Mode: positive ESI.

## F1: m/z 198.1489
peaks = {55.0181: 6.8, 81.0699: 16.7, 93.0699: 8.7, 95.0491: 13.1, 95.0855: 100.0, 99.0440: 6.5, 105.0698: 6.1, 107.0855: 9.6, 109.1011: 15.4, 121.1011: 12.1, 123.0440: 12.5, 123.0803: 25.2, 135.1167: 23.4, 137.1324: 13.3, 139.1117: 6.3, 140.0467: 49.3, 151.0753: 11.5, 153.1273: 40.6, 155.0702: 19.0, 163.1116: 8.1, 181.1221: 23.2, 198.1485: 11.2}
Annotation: The ion is C11H20NO2+. (p = 0.97). Retention 201 s.
Peak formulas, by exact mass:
198.1485 precursor
181.1221 C11H17O2+ loss of NH3
163.1116 C11H15O+ loss of H2O + NH3
153.1273 C10H17O+ loss of CH3NO
139.1117 C9H15O+ loss of C2H5NO
137.1324 C10H17+ loss of CH3NO2
135.1167 C10H15+ loss of CH5NO2
123.0803 C8H11O+ loss of C3H9NO
121.1011 C9H13+ loss of C2H7NO2
109.1011 C8H13+ loss of C3H7NO2
107.0855 C8H11+ loss of C3H9NO2
105.0698 C8H9+ loss of C3H11NO2
99.0440 C5H7O2+ loss of C6H13N
95.0855 C7H11+
95.0491 C6H7O+
93.0699 C7H9+
81.0699 C6H9+
55.0181 C3H3O+

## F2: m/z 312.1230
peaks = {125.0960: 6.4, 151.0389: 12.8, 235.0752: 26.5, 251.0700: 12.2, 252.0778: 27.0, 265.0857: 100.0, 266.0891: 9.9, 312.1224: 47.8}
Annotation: The ion is C18H18NO4+. (p = 1.00). Retention 201 s.
Peak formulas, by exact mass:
312.1224 precursor
265.0857 C17H13O3+ loss of CH5NO
252.0778 C16H12O3+•
251.0700 C16H11O3+ loss of C2H7NO
235.0752 C16H11O2+ loss of C2H7NO2
151.0389 C8H7O3+
125.0960 C8H13O+

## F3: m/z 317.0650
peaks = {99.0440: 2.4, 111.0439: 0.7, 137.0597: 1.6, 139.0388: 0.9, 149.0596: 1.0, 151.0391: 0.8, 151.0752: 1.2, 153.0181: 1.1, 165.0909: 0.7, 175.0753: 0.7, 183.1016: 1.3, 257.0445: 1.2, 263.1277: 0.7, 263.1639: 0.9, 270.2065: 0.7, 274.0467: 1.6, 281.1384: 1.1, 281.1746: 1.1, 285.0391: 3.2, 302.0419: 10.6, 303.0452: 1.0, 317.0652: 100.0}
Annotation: The ion is C16H13O7+. (p = 1.00). Retention 197 s.
Peak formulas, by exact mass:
317.0652 precursor
302.0419 C15H10O7+•
285.0391 C15H9O6+ loss of CH4O
274.0467 C14H10O6+•
257.0445 C14H9O5+ loss of C2H4O2
153.0181 C7H5O4+
151.0391 C8H7O3+
149.0596 C9H9O2+
139.0388 C7H7O3+
137.0597 C8H9O2+
111.0439 C6H7O2+
99.0440 C5H7O2+

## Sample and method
Source given for the study: built environment
MS platform: Q Exactive
Study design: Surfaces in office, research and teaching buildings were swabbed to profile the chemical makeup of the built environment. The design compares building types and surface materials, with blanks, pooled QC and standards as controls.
Extract: 50% ethanol
Method: C18 positive ESI Q Exactive Plus
Setting: teaching building
Material: wood surface swab
Surface location: Male Statue
Study: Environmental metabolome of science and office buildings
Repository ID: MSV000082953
